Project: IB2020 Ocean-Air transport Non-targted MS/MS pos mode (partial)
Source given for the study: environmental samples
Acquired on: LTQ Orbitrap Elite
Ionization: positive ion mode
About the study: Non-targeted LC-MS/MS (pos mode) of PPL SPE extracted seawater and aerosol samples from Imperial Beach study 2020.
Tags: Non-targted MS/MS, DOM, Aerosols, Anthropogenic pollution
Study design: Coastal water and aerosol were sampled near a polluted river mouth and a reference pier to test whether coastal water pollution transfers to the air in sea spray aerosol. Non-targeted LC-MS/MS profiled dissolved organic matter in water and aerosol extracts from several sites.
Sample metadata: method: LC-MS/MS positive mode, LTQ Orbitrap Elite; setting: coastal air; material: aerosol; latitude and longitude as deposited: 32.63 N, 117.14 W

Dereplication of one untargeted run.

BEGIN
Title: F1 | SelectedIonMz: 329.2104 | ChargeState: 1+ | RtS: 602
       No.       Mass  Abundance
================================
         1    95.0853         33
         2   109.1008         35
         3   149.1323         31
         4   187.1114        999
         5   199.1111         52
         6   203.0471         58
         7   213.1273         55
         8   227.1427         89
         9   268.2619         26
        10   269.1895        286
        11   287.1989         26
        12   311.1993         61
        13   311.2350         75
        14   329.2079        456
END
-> Ion formula C21H29O3+; adduct and structure open.
Fragment ions: 187.1114 = C13H15O+; 199.1111 = C14H15O+; 213.1273 = C15H17O+; 227.1427 = C16H19O+; 269.1895 = C19H25O+ (C2H4O2 lost); 311.1993 = C21H27O2+ (H2O lost); 329.2079 = C21H29O3+ (precursor)

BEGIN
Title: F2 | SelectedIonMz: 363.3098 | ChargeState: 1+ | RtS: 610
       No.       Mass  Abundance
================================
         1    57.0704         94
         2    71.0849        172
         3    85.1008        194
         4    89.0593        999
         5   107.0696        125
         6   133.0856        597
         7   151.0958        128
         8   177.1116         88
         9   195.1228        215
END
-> Ion formula C20H43O5+; adduct and structure open.
Fragment ions: 57.0704 = C4H9+; 71.0849 = C5H11+; 85.1008 = C6H13+; 107.0696 = C4H11O3+; 151.0958 = C6H15O4+; 195.1228 = C8H19O5+

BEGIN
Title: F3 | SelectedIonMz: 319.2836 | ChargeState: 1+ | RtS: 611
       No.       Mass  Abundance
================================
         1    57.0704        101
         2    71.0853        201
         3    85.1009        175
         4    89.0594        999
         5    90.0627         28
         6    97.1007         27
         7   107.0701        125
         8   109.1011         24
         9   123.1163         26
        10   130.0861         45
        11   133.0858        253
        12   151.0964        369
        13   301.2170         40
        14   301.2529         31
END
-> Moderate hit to Triethylene Glycol Monododecyl Ether, C(COCCOCCCCCCCCCCCC)OCCO; C18H38O4 as [M+H]+. The formula is firmer than the structure. The spectrum does not place double bonds or branches.
Fragment ions: 57.0704 = C4H9+; 71.0853 = C5H11+; 85.1009 = C6H13+; 97.1007 = C7H13+; 107.0701 = C4H11O3+; 151.0964 = C6H15O4+

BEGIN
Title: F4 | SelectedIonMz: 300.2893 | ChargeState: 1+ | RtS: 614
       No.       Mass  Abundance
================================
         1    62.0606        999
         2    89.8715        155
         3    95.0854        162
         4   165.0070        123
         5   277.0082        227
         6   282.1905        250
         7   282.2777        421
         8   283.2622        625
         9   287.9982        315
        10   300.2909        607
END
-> Level 3: NAE 16:0 | C18H37NO2 | [M+H]+.
Fragment ions: 62.0606 = C2H8NO+; 95.0854 = C7H11+; 282.2777 = C18H36NO+ (H2O lost); 283.2622 = C18H35O2+ (NH3 lost); 300.2909 = C18H38NO2+ (precursor)

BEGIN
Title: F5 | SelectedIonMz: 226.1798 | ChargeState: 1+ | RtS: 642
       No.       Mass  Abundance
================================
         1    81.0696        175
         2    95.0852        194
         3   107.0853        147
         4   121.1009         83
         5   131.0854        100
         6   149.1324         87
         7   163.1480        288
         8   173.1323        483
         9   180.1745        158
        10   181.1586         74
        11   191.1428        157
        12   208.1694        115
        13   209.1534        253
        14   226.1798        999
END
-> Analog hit: Brassylic acid | O=C(O)CCCCCCCCCCCC(=O)O | [M+H-H2O]+ | delta -0.9840 | +HN -O. That gives C13H24NO2+. The link is tentative.
Fragment ions: 81.0696 = C6H9+; 95.0852 = C7H11+; 107.0853 = C8H11+; 121.1009 = C9H13+; 131.0854 = C10H11+ (C3H13NO2 lost); 149.1324 = C11H17+ (C2H7NO2 lost); 163.1480 = C12H19+ (CH5NO2 lost); 173.1323 = C13H17+ (2 H2O + NH3 lost); 180.1745 = C12H22N+ (CH2O2 lost); 181.1586 = C12H21O+ (CH3NO lost); 191.1428 = C13H19O+ (H2O + NH3 lost); 208.1694 = C13H22NO+ (H2O lost); 209.1534 = C13H21O2+ (NH3 lost); 226.1798 = C13H24NO2+ (precursor)

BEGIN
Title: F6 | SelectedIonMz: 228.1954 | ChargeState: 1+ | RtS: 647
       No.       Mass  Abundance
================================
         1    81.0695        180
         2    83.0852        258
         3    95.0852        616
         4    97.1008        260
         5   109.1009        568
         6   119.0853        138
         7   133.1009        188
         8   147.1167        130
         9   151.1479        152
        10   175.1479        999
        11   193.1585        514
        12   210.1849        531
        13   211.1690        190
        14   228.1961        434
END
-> Ion formula C13H26NO2+; adduct and structure open.
Fragment ions: 81.0695 = C6H9+; 83.0852 = C6H11+; 95.0852 = C7H11+; 97.1008 = C7H13+; 109.1009 = C8H13+; 119.0853 = C9H11+; 133.1009 = C10H13+ (C3H13NO2 lost); 147.1167 = C11H15+ (C2H11NO2 lost); 151.1479 = C11H19+ (C2H7NO2 lost); 175.1479 = C13H19+ (2 H2O + NH3 lost); 193.1585 = C13H21O+ (H2O + NH3 lost); 210.1849 = C13H24NO+ (H2O lost); 211.1690 = C13H23O2+ (NH3 lost); 228.1961 = C13H26NO2+ (precursor)

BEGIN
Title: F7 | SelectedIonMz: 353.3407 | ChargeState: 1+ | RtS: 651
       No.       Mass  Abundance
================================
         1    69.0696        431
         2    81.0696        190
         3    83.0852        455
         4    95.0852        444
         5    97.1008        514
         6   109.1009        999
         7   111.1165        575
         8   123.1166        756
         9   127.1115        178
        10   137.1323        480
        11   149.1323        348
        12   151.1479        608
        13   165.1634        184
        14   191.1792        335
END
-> Ion C23H45O2+, likely [M+H]+ of C23H44O2; structure open.
Fragment ions: 69.0696 = C5H9+; 81.0696 = C6H9+; 83.0852 = C6H11+; 95.0852 = C7H11+; 97.1008 = C7H13+; 109.1009 = C8H13+; 111.1165 = C8H15+; 123.1166 = C9H15+; 127.1115 = C8H15O+; 137.1323 = C10H17+; 149.1323 = C11H17+; 151.1479 = C11H19+; 165.1634 = C12H21+; 191.1792 = C14H23+

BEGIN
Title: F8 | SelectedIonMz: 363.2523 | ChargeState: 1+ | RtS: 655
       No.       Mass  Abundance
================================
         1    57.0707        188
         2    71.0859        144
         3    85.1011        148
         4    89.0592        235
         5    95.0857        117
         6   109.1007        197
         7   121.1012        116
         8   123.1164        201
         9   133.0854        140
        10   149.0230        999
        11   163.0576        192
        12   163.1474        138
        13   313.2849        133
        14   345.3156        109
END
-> Ion C22H35O4+, likely [M+H]+ of C22H34O4; structure open.
Fragment ions: 57.0707 = C4H9+; 71.0859 = C5H11+; 85.1011 = C6H13+; 95.0857 = C7H11+; 109.1007 = C8H13+; 121.1012 = C9H13+; 123.1164 = C9H15+; 149.0230 = C8H5O3+; 163.1474 = C12H19+

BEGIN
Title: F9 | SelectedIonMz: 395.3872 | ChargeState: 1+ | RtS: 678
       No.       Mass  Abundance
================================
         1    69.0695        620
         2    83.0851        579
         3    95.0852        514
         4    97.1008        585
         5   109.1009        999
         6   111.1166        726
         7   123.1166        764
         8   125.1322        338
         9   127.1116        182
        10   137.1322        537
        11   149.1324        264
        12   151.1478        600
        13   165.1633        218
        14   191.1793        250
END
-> Ion C26H51O2+, likely [M+H]+ of C26H50O2; structure open.
Fragment ions: 69.0695 = C5H9+; 83.0851 = C6H11+; 95.0852 = C7H11+; 97.1008 = C7H13+; 109.1009 = C8H13+; 111.1166 = C8H15+; 123.1166 = C9H15+; 125.1322 = C9H17+; 127.1116 = C8H15O+; 137.1322 = C10H17+; 149.1324 = C11H17+; 151.1478 = C11H19+; 165.1633 = C12H21+; 191.1793 = C14H23+

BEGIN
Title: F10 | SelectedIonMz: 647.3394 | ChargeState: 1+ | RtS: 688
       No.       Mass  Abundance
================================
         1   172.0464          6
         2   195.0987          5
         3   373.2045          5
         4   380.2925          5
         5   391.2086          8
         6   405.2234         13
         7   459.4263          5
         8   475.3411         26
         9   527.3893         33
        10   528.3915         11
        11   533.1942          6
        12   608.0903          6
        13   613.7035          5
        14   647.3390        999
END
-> Unassigned.

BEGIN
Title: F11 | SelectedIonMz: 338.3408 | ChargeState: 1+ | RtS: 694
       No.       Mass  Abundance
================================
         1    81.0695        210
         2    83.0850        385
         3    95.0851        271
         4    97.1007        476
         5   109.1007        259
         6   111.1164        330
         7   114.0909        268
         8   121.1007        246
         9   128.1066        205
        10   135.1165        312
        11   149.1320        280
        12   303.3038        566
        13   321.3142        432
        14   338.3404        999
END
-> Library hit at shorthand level: FA 22:1 amide | C22H43NO | [M+H]+.
Fragment ions: 81.0695 = C6H9+; 83.0850 = C6H11+; 95.0851 = C7H11+; 97.1007 = C7H13+; 109.1007 = C8H13+; 111.1164 = C8H15+; 114.0909 = C6H12NO+; 121.1007 = C9H13+; 128.1066 = C7H14NO+; 135.1165 = C10H15+; 149.1320 = C11H17+; 303.3038 = C22H39+ (H2O + NH3 lost); 321.3142 = C22H41O+ (NH3 lost); 338.3404 = C22H44NO+ (precursor)

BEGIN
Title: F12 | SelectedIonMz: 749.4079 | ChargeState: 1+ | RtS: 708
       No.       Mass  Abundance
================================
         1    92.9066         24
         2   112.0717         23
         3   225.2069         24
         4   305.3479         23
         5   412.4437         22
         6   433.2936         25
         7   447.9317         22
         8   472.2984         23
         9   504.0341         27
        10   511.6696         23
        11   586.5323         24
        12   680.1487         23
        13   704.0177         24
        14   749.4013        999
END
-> Not annotated.

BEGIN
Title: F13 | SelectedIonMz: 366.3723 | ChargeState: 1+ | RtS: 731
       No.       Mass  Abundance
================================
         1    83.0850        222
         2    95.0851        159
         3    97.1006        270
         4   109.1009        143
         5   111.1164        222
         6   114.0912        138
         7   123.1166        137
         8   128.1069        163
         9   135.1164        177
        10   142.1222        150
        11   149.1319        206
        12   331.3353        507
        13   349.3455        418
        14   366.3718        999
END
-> Ion C24H48NO+, likely [M+H]+ of C24H47NO; structure open.
Fragment ions: 83.0850 = C6H11+; 95.0851 = C7H11+; 97.1006 = C7H13+; 109.1009 = C8H13+; 111.1164 = C8H15+; 114.0912 = C6H12NO+; 123.1166 = C9H15+; 128.1069 = C7H14NO+; 135.1164 = C10H15+; 142.1222 = C8H16NO+; 149.1319 = C11H17+; 331.3353 = C24H43+ (H2O + NH3 lost); 349.3455 = C24H45O+ (NH3 lost); 366.3718 = C24H48NO+ (precursor)

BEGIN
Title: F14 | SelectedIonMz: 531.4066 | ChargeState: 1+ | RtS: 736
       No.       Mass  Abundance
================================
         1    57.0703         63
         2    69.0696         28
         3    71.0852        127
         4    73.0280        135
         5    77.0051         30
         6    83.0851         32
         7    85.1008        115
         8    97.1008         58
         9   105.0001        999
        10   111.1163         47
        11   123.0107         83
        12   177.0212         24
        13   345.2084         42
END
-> Level 3: C30H58O5S | [M+H]+ | CCCCCCCCCCCCOC(=O)CCSCCC(=O)OCCCCCCC(O)CCCCC or isomer The spectrum does not place double bonds or branches.
Fragment ions: 71.0852 = C5H11+; 73.0280 = C3H5O2+; 77.0051 = C2H5OS+; 83.0851 = C6H11+; 85.1008 = C6H13+; 97.1008 = C7H13+; 105.0001 = C3H5O2S+; 111.1163 = C8H15+; 123.0107 = C3H7O3S+; 177.0212 = C6H9O4S+; 345.2084 = C18H33O4S+

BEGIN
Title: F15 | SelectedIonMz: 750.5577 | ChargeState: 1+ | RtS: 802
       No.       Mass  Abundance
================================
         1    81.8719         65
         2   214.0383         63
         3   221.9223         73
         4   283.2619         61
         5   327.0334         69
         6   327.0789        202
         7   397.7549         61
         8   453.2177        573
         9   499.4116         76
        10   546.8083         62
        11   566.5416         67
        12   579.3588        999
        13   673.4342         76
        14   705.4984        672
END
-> No confident match or formula.

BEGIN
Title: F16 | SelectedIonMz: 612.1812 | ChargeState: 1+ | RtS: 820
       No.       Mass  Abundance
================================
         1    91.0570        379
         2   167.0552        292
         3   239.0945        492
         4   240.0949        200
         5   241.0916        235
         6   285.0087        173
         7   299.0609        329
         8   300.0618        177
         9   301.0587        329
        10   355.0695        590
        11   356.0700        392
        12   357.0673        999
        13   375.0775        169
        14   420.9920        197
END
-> Unknown.

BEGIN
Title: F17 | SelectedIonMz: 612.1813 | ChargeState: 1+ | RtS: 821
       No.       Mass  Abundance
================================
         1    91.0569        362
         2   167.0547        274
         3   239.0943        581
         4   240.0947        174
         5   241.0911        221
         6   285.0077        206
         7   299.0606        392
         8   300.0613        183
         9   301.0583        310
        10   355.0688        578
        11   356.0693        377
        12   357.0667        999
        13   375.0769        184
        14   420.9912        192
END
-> Not annotated.

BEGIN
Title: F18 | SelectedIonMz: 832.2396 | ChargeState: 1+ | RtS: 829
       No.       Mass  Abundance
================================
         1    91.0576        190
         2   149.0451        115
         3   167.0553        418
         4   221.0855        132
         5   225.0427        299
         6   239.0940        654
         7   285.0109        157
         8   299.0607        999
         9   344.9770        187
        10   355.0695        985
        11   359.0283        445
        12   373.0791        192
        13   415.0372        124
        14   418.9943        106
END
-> Not annotated.

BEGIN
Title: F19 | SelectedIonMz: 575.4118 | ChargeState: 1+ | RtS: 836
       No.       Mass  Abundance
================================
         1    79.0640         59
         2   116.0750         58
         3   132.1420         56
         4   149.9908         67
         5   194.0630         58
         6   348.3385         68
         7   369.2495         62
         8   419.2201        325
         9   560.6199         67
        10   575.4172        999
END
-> Unknown.

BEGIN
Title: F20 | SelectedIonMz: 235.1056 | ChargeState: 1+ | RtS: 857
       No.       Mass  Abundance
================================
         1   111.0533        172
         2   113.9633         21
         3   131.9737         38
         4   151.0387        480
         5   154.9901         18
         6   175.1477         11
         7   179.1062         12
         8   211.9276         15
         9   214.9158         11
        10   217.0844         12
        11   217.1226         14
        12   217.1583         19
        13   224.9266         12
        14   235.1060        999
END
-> Unknown.

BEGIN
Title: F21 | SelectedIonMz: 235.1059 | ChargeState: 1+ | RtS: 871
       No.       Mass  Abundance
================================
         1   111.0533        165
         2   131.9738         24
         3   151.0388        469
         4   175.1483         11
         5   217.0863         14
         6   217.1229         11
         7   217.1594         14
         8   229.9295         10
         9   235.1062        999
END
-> No confident match or formula.

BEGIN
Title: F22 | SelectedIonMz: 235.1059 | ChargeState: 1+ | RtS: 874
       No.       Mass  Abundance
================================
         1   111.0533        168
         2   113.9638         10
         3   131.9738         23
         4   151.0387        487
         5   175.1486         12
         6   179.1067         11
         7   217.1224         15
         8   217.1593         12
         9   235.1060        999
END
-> No confident match or formula.

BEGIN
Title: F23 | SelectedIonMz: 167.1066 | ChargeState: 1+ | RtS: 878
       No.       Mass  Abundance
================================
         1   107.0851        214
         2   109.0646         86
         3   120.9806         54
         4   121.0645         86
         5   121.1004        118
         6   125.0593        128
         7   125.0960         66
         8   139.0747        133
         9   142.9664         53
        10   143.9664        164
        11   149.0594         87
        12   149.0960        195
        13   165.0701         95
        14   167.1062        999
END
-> Ion C10H15O2+, likely [M+H]+ of C10H14O2; structure open.
Fragment ions: 107.0851 = C8H11+ (C2H4O2 lost); 109.0646 = C7H9O+ (C3H6O lost); 121.0645 = C8H9O+ (C2H6O lost); 121.1004 = C9H13+ (CH2O2 lost); 125.0593 = C7H9O2+ (C3H6 lost); 125.0960 = C8H13O+ (C2H2O lost); 139.0747 = C8H11O2+ (C2H4 lost); 149.0960 = C10H13O+ (H2O lost); 167.1062 = C10H15O2+ (precursor)
Candidates for C10H14O2 [M+H]+, with the chance of each: 0.07 Camphorquinone, CC12CCC(C(=O)C1=O)C2(C)C; 0.04 Oxocamphor, CC1(C)C2CCC1(C=O)C(=O)C2; 0.04 C=C(C)C1CC(=O)C2(C)OC2C1; 0.03 6a-hydroxy-3,6-dimethyl-1,3,3a,4-tetrahydropentalen-2-one, CC1=CCC2C(C)C(=O)CC12O; 0.82 none of these
